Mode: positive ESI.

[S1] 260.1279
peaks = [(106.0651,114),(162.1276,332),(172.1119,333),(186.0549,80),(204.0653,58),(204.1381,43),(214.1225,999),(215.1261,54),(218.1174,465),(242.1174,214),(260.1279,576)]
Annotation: The ion is C15H18NO3+. Confidence 1.00. tR 309 s.
Peak formulas, by exact mass: 106.0651 = C7H8N+ | 162.1276 = C11H16N+ (loss of C4H2O3) | 172.1119 = C12H14N+ (loss of C3H4O3) | 186.0549 = C11H8NO2+ (loss of C4H10O) | 204.0653 = C11H10NO3+ (loss of C4H8) | 204.1381 = C13H18NO+ (loss of C2O2) | 214.1225 = C14H16NO+ (loss of CH2O2) | 218.1174 = C13H16NO2+ (loss of C2H2O) | 242.1174 = C15H16NO2+ (loss of H2O) | 260.1279 = C15H18NO3+ (precursor)

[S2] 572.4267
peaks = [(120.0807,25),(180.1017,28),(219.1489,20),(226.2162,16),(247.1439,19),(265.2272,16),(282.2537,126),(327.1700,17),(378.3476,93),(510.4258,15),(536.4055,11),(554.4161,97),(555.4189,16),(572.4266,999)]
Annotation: Level 4: C30H57N3O7 | [M+H]+. tR 298 s.
Peak formulas, by exact mass: 120.0807 = C8H10N+ | 180.1017 = C10H14NO2+ | 219.1489 = C13H19N2O+ | 226.2162 = C14H28NO+ | 247.1439 = C14H19N2O2+ | 265.2272 = C16H29N2O+ | 282.2537 = C16H32N3O+ | 378.3476 = C23H44N3O+ | 510.4258 = C29H56N3O4+ (loss of CH2O3) | 536.4055 = C30H54N3O5+ (loss of 2 H2O) | 554.4161 = C30H56N3O6+ (loss of H2O) | 572.4266 = C30H58N3O7+ (precursor)

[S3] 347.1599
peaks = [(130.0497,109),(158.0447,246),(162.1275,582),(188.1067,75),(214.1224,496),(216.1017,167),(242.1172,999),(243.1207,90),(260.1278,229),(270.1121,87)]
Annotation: C18H23N2O5+; most likely C18H22N2O5 as [M+H]+. No structure assigned. Confidence 0.91. tR 292 s.
Peak formulas, by exact mass: 130.0497 = C5H8NO3+ | 158.0447 = C6H8NO4+ | 162.1275 = C11H16N+ | 188.1067 = C12H14NO+ | 214.1224 = C14H16NO+ | 216.1017 = C13H14NO2+ | 242.1172 = C15H16NO2+ | 260.1278 = C15H18NO3+ (loss of C3H5NO2) | 270.1121 = C16H16NO3+ (loss of C2H7NO2)

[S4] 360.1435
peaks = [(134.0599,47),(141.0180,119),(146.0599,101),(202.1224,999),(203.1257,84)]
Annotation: Best ion formula, uncertain: C19H22NO6+. Confidence 0.73. tR 308 s.
Peak formulas, by exact mass: 134.0599 = C8H8NO+ | 141.0180 = C6H5O4+ | 146.0599 = C9H8NO+ | 202.1224 = C13H16NO+

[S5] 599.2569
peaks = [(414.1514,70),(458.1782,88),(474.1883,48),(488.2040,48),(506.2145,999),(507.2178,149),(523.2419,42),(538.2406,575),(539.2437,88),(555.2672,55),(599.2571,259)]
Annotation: C29H40N2NaO10+; most likely C29H40N2O10 as [M+Na]+. No structure assigned. Confidence 0.99. tR 290 s.
Possible structures for C29H40N2O10 [M+Na]+ (probability): Geldanamycin B, COC1=C2CC(C)CC(OC)C(O)C(C)C=C(C)C(OC(N)=O)C(OC)C=CC=C(C)C(=O)NC(=C2O)C(=O)C1=O, p=8% | COC1=C2CC(C)CC(OC)C(O)C(C)(O)C=C(C)C(OC(N)=O)C(OC)C=CC=C(C)C(=O)NC(=CC1=O)C2=O, p=7% | something else, p=85%
Peak formulas, by exact mass: 414.1514 = C20H25NNaO7+ | 458.1782 = C22H29NNaO8+ | 506.2145 = C27H33NNaO7+ (loss of C2H7NO3) | 538.2406 = C28H37NNaO8+ (loss of CH3NO2) | 555.2672 = C28H40N2NaO8+ (loss of CO2) | 599.2571 = C29H40N2NaO10+ (precursor)

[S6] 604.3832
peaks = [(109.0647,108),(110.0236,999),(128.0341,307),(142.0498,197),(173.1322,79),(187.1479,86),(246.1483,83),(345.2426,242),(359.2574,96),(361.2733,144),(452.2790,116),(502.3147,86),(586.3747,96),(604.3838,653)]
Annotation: The ion is C34H54NO8+. Confidence 0.91. tR 308 s.
Peak formulas, by exact mass: 109.0647 = C7H9O+ | 110.0236 = C5H4NO2+ | 128.0341 = C5H6NO3+ | 142.0498 = C6H8NO3+ | 173.1322 = C13H17+ | 187.1479 = C14H19+ | 246.1483 = C15H20NO2+ | 345.2426 = C22H33O3+ | 359.2574 = C23H35O3+ | 361.2733 = C23H37O3+ | 502.3147 = C29H44NO6+ | 586.3747 = C34H52NO7+ (loss of H2O) | 604.3838 = C34H54NO8+ (precursor)

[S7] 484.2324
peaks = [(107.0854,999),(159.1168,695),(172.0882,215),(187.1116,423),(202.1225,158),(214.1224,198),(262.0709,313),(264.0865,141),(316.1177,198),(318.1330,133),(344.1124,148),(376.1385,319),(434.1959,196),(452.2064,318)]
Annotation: The ion is C27H34NO7+. Confidence 0.98. tR 288 s.
Peak formulas, by exact mass: 107.0854 = C8H11+ | 159.1168 = C12H15+ | 172.0882 = C12H12O+• | 187.1116 = C13H15O+ | 202.1225 = C13H16NO+ | 214.1224 = C14H16NO+ | 262.0709 = C13H12NO5+ | 264.0865 = C13H14NO5+ | 316.1177 = C17H18NO5+ | 318.1330 = C17H20NO5+ | 344.1124 = C18H18NO6+ | 376.1385 = C19H22NO7+ | 434.1959 = C26H28NO5+ (loss of CH6O2) | 452.2064 = C26H30NO6+ (loss of CH4O)

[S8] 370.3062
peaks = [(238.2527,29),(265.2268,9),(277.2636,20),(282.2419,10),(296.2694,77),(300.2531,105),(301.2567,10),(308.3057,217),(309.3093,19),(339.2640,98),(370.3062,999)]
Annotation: C20H40N3O3+; most likely C20H39N3O3 as [M+H]+. No structure assigned. Confidence 0.95. tR 298 s.
Peak formulas, by exact mass: 238.2527 = C16H32N+ | 265.2268 = C16H29N2O+ | 277.2636 = C18H33N2+ (loss of C2H7NO3) | 282.2419 = C17H32NO2+ (loss of C3H8N2O) | 296.2694 = C17H34N3O+ (loss of C3H6O2) | 300.2531 = C17H34NO3+ (loss of C3H6N2) | 308.3057 = C19H38N3+ (loss of CH2O3) | 339.2640 = C19H35N2O3+ (loss of CH5N) | 370.3062 = C20H40N3O3+ (precursor)

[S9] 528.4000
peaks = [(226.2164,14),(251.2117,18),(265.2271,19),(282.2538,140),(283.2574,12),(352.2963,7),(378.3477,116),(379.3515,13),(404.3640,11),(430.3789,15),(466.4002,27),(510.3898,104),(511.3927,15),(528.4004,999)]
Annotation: C28H54N3O6+; most likely C28H53N3O6 as [M+H]+. No structure assigned. Confidence 0.75. tR 304 s.
Peak formulas, by exact mass: 226.2164 = C14H28NO+ | 251.2117 = C15H27N2O+ | 265.2271 = C16H29N2O+ | 282.2538 = C16H32N3O+ | 352.2963 = C20H38N3O2+ | 378.3477 = C23H44N3O+ | 404.3640 = C25H46N3O+ | 430.3789 = C27H48N3O+ (loss of CH6O5) | 466.4002 = C27H52N3O3+ (loss of CH2O3) | 510.3898 = C28H52N3O5+ (loss of H2O) | 528.4004 = C28H54N3O6+ (precursor)

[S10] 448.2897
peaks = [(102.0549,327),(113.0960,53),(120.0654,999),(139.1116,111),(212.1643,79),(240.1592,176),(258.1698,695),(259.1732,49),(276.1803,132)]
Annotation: C22H42NO8+; most likely C22H41NO8 as [M+H]+. No structure assigned. Class: Carboxylic acids and derivatives. Confidence 0.97. tR 293 s.
Peak formulas, by exact mass: 102.0549 = C4H8NO2+ | 113.0960 = C7H13O+ | 120.0654 = C4H10NO3+ | 139.1116 = C9H15O+ | 212.1643 = C12H22NO2+ | 240.1592 = C13H22NO3+ | 258.1698 = C13H24NO4+ | 276.1803 = C13H26NO5+

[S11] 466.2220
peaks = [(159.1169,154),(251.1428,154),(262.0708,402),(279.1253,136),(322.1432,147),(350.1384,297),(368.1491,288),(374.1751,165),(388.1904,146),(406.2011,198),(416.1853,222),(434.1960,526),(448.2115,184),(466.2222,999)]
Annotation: The ion is C27H32NO6+. Confidence 0.99. tR 290 s.
Peak formulas, by exact mass: 159.1169 = C12H15+ | 251.1428 = C18H19O+ | 262.0708 = C13H12NO5+ | 279.1253 = C18H17NO2+• | 322.1432 = C20H20NO3+ | 350.1384 = C21H20NO4+ | 368.1491 = C21H22NO5+ (loss of C6H10O) | 374.1751 = C24H24NO3+ (loss of C3H8O3) | 388.1904 = C25H26NO3+ (loss of C2H6O3) | 406.2011 = C25H28NO4+ (loss of C2H4O2) | 416.1853 = C26H26NO4+ (loss of CH6O2) | 434.1960 = C26H28NO5+ (loss of CH4O) | 448.2115 = C27H30NO5+ (loss of H2O) | 466.2222 = C27H32NO6+ (precursor)

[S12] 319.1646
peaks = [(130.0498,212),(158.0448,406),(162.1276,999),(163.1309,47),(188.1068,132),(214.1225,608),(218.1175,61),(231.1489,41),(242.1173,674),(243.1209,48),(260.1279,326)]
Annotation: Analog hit: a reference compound | CC(=O)NC(CC(=O)c1ccccc1N)C(=O)O | [M+H]+ | delta +68.0626 | +C5H8. Ion C17H23N2O4+, neutral C17H22N2O4. Treat the relationship as a lead only. tR 293 s.
Peak formulas, by exact mass: 130.0498 = C5H8NO3+ | 158.0448 = C6H8NO4+ | 162.1276 = C11H16N+ | 188.1068 = C12H14NO+ | 214.1225 = C14H16NO+ | 218.1175 = C13H16NO2+ | 231.1489 = C14H19N2O+ (loss of C3H4O3) | 242.1173 = C15H16NO2+ (loss of C2H7NO2) | 260.1279 = C15H18NO3+ (loss of C2H5NO)

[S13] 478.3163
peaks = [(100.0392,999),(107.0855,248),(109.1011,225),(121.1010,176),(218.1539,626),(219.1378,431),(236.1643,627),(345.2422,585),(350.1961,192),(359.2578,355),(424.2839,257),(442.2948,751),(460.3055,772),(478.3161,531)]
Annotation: The ion is C27H44NO6+. Confidence 0.99. tR 297 s.
Peak formulas, by exact mass: 100.0392 = C4H6NO2+ | 107.0855 = C8H11+ | 109.1011 = C8H13+ | 121.1010 = C9H13+ | 218.1539 = C14H20NO+ | 219.1378 = C14H19O2+ | 236.1643 = C14H22NO2+ | 345.2422 = C22H33O3+ | 350.1961 = C19H28NO5+ | 359.2578 = C23H35O3+ | 424.2839 = C27H38NO3+ (loss of 3 H2O) | 442.2948 = C27H40NO4+ (loss of 2 H2O) | 460.3055 = C27H42NO5+ (loss of H2O) | 478.3161 = C27H44NO6+ (precursor)

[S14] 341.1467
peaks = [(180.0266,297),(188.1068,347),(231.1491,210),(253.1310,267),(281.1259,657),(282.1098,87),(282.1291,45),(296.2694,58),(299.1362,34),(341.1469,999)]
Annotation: C17H22N2NaO4+; most likely C17H22N2O4 as [M+Na]+. No structure assigned. Confidence 0.97. tR 310 s.
Peak formulas, by exact mass: 180.0266 = C6H7NNaO4+ | 188.1068 = C12H14NO+ | 231.1491 = C14H19N2O+ | 253.1310 = C14H18N2NaO+ (loss of C3H4O3) | 281.1259 = C15H18N2NaO2+ (loss of C2H4O2) | 282.1098 = C15H17NNaO3+ (loss of C2H5NO) | 299.1362 = C15H20N2NaO3+ (loss of C2H2O) | 341.1469 = C17H22N2NaO4+ (precursor)

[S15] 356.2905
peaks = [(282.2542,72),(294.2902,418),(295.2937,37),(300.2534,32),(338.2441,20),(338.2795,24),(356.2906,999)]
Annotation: C19H38N3O3+; most likely C19H37N3O3 as [M+H]+. No structure assigned. Confidence 0.88. tR 294 s.
Peak formulas, by exact mass: 282.2542 = C16H32N3O+ (loss of C3H6O2) | 294.2902 = C18H36N3+ (loss of CH2O3) | 300.2534 = C17H34NO3+ (loss of C2H4N2) | 338.2795 = C19H36N3O2+ (loss of H2O) | 356.2906 = C19H38N3O3+ (precursor)

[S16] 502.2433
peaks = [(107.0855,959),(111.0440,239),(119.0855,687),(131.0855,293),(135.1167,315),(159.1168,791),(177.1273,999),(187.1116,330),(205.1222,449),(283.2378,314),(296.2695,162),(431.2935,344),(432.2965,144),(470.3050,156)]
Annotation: The ion is C27H36NO8+. This ion alone may not settle the call. Confidence 0.92. tR 301 s.
Peak formulas, by exact mass: 107.0855 = C8H11+ | 111.0440 = C6H7O2+ | 119.0855 = C9H11+ | 131.0855 = C10H11+ | 135.1167 = C10H15+ | 159.1168 = C12H15+ | 177.1273 = C12H17O+ | 187.1116 = C13H15O+ | 205.1222 = C13H17O2+

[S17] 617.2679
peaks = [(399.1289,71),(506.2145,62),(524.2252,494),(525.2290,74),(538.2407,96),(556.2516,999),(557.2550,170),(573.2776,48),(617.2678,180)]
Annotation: C29H42N2NaO11+; most likely C29H42N2O11 as [M+Na]+. No structure assigned. Confidence 0.98. tR 301 s.
Peak formulas, by exact mass: 399.1289 = C18H23O10+ | 524.2252 = C27H35NNaO8+ (loss of C2H7NO3) | 538.2407 = C28H37NNaO8+ (loss of CH5NO3) | 556.2516 = C28H39NNaO9+ (loss of CH3NO2) | 573.2776 = C28H42N2NaO9+ (loss of CO2) | 617.2678 = C29H42N2NaO11+ (precursor)

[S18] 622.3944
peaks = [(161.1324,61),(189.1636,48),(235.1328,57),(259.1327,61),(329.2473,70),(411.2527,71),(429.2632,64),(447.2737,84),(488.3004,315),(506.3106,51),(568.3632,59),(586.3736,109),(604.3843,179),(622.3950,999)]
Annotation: Best ion formula, uncertain: C34H56NO9+. Confidence 0.84. tR 305 s.
Peak formulas, by exact mass: 161.1324 = C12H17+ | 189.1636 = C14H21+ | 235.1328 = C14H19O3+ | 259.1327 = C16H19O3+ | 329.2473 = C22H33O2+ | 429.2632 = C26H37O5+ | 447.2737 = C26H39O6+ | 488.3004 = C28H42NO6+ | 506.3106 = C28H44NO7+ | 568.3632 = C34H50NO6+ (loss of 3 H2O) | 586.3736 = C34H52NO7+ (loss of 2 H2O) | 604.3843 = C34H54NO8+ (loss of H2O) | 622.3950 = C34H56NO9+ (precursor)

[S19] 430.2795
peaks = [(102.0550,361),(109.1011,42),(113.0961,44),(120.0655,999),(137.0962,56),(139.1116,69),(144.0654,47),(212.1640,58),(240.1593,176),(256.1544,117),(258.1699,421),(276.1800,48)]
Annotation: The ion is C22H40NO7+. Confidence 0.99. tR 296 s.
Peak formulas, by exact mass: 102.0550 = C4H8NO2+ | 109.1011 = C8H13+ | 113.0961 = C7H13O+ | 120.0655 = C4H10NO3+ | 137.0962 = C9H13O+ | 139.1116 = C9H15O+ | 144.0654 = C6H10NO3+ | 212.1640 = C12H22NO2+ | 240.1593 = C13H22NO3+ | 256.1544 = C13H22NO4+ | 258.1699 = C13H24NO4+ | 276.1800 = C13H26NO5+

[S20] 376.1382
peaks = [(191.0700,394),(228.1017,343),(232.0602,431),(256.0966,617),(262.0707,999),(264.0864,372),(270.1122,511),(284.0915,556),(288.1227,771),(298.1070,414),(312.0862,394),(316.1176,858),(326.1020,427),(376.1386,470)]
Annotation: The ion is C19H22NO7+. Confidence 1.00. tR 288 s.
Peak formulas, by exact mass: 191.0700 = C11H11O3+ | 228.1017 = C14H14NO2+ | 232.0602 = C12H10NO4+ | 256.0966 = C15H14NO3+ | 262.0707 = C13H12NO5+ | 264.0864 = C13H14NO5+ | 270.1122 = C16H16NO3+ | 284.0915 = C16H14NO4+ (loss of C3H8O3) | 288.1227 = C16H18NO4+ (loss of C3H4O3) | 298.1070 = C17H16NO4+ (loss of C2H6O3) | 312.0862 = C17H14NO5+ (loss of C2H8O2) | 316.1176 = C17H18NO5+ (loss of C2H4O2) | 326.1020 = C18H16NO5+ (loss of CH6O2) | 376.1386 = C19H22NO7+ (precursor)

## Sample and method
Species: Streptomyces sp.
MS platform: Q Exactive
Medium: ISP-2 agar
Method: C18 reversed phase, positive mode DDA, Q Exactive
Material: culture extract
Time: 14 days
Extract: methanol
Study: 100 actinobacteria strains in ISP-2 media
